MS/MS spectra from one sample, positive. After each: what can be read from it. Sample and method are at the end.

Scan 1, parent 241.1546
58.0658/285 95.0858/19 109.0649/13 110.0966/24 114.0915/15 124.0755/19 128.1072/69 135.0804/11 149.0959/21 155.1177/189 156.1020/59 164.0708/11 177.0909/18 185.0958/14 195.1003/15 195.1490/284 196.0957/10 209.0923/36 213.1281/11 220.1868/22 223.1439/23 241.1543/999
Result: Composition C12H21N2O3+; not identified further. RT = 2.3 min.
Fragment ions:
- 241.1543 precursor
- 223.1439 C12H19N2O2+ loss of H2O
- 195.1490 C11H19N2O+ loss of CH2O2
- 177.0909 C11H13O2+ loss of CH8N2O
- 156.1020 C8H14NO2+ loss of C4H7NO
- 155.1177 C8H15N2O+ loss of C4H6O2
- 149.0959 C10H13O+ loss of C2H8N2O2
- 128.1072 C7H14NO+
- 124.0755 C7H10NO+
- 114.0915 C6H12NO+
- 110.0966 C7H12N+
- 109.0649 C7H9O+
- 95.0858 C7H11+
- 58.0658 C3H8N+

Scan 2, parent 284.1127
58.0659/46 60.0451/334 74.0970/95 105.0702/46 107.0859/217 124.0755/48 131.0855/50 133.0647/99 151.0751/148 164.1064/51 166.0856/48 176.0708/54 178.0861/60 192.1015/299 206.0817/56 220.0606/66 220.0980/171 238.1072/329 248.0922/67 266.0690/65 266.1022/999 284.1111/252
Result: C13H18NO6+; most likely C13H17NO6 as [M+H]+. No structure assigned. RT = 2.5 min.
Fragment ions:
- 284.1111 precursor
- 266.1022 C13H16NO5+ loss of H2O
- 248.0922 C13H14NO4+ loss of 2 H2O
- 238.1072 C12H16NO4+ loss of CH2O2
- 220.0980 C12H14NO3+ loss of CH2O2 + H2O
- 220.0606 C11H10NO4+ loss of C2H8O2
- 206.0817 C11H12NO3+ loss of C2H6O3
- 192.1015 C11H14NO2+ loss of C2H4O4
- 178.0861 C10H12NO2+
- 176.0708 C10H10NO2+
- 151.0751 C9H11O2+
- 133.0647 C9H9O+
- 131.0855 C10H11+
- 124.0755 C7H10NO+
- 107.0859 C8H11+
- 105.0702 C8H9+
- 74.0970 C4H12N+
- 60.0451 C2H6NO+
- 58.0659 C3H8N+

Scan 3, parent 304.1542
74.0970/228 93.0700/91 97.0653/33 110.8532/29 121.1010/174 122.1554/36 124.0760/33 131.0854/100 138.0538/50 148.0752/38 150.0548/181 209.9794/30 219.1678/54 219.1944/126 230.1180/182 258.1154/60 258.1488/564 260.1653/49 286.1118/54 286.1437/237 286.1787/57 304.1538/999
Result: C17H22NO4+; most likely C17H21NO4 as [M+H]+. No structure assigned. RT = 2.5 min.
Fragment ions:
- 304.1538 precursor
- 286.1437 C17H20NO3+ loss of H2O
- 260.1653 C16H22NO2+ loss of CO2
- 258.1488 C16H20NO2+ loss of CH2O2
- 230.1180 C14H16NO2+ loss of C3H6O2
- 150.0548 C8H8NO2+
- 148.0752 C9H10NO+
- 131.0854 C10H11+
- 124.0760 C7H10NO+
- 121.1010 C9H13+
- 97.0653 C6H9O+
- 93.0700 C7H9+
- 74.0970 C4H12N+

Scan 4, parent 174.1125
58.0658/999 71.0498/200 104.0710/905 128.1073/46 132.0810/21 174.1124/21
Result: C8H16NO3+; most likely C8H15NO3 as [M+H]+. No structure assigned. Likely class: Carboxylic acids and derivatives. RT = 2.3 min.
Fragment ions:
- 174.1124 precursor
- 128.1073 C7H14NO+ loss of CH2O2
- 104.0710 C4H10NO2+ loss of C4H6O
- 71.0498 C4H7O+
- 58.0658 C3H8N+

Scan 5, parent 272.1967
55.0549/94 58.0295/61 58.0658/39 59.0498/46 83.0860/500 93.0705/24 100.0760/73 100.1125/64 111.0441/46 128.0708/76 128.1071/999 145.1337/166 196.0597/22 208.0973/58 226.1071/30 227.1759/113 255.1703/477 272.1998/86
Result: Composition C13H26N3O3+; not identified further. Likely class: Carboxylic acids and derivatives. RT = 2.4 min.
Fragment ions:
- 272.1998 precursor
- 255.1703 C13H23N2O3+ loss of NH3
- 227.1759 C12H23N2O2+ loss of CH3NO
- 145.1337 C7H17N2O+
- 128.1071 C7H14NO+
- 128.0708 C6H10NO2+
- 111.0441 C6H7O2+
- 100.1125 C6H14N+
- 100.0760 C5H10NO+
- 83.0860 C6H11+
- 59.0498 C3H7O+
- 58.0295 C2H4NO+
- 55.0549 C4H7+

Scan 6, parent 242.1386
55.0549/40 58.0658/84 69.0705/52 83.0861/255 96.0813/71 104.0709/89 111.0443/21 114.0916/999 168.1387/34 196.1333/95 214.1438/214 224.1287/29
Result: Composition C12H20NO4+; not identified further. RT = 2.4 min.
Fragment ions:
- 214.1438 C11H20NO3+ loss of CO
- 196.1333 C11H18NO2+ loss of CH2O2
- 114.0916 C6H12NO+
- 104.0709 C4H10NO2+
- 96.0813 C6H10N+
- 83.0861 C6H11+
- 69.0705 C5H9+
- 58.0658 C3H8N+
- 55.0549 C4H7+

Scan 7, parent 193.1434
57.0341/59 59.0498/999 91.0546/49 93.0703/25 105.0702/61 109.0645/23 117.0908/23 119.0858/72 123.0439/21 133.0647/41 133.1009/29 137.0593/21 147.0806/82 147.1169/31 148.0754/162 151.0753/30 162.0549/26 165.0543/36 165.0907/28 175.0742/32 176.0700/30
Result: C9H21O4+; most likely C9H20O4 as [M+H]+. No structure assigned. Likely class: Organooxygen compounds. RT = 2.6 min.
Fragment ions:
- 105.0702 C8H9+ loss of CH12O4
- 91.0546 C7H7+
- 59.0498 C3H7O+
- 57.0341 C3H5O+
Structure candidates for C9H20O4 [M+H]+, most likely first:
- 2-[2-(2-hydroxypropoxy)propoxy]propan-1-ol, CC(O)COC(C)COC(C)CO, p=0.33
- 3-[3-(3-hydroxypropoxy)propoxy]propan-1-ol, OCCCOCCCOCCCO, p=0.07
- something else, p=0.60

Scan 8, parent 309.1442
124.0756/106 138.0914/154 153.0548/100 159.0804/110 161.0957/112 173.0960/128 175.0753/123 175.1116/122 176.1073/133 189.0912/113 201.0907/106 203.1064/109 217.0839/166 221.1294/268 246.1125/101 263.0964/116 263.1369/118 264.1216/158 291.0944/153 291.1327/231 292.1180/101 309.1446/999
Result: Composition C15H21N2O5+; not identified further. RT = 2.5 min.
Fragment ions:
- 309.1446 precursor
- 292.1180 C15H18NO5+ loss of NH3
- 246.1125 C14H16NO3+ loss of CH5NO2
- 221.1294 C12H17N2O2+ loss of C3H4O3
- 203.1064 C13H15O2+
- 201.0907 C13H13O2+
- 189.0912 C12H13O2+
- 176.1073 C11H14NO+
- 175.1116 C12H15O+
- 175.0753 C11H11O2+
- 173.0960 C12H13O+
- 161.0957 C11H13O+
- 159.0804 C11H11O+
- 153.0548 C8H9O3+
- 138.0914 C8H12NO+
- 124.0756 C7H10NO+

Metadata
Source given for the study: environmental samples
Instrument: Q Exactive
Method: LC-MS/MS positive mode, Q Exactive
Material: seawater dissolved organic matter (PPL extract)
Setting: CTD cast seawater
Title: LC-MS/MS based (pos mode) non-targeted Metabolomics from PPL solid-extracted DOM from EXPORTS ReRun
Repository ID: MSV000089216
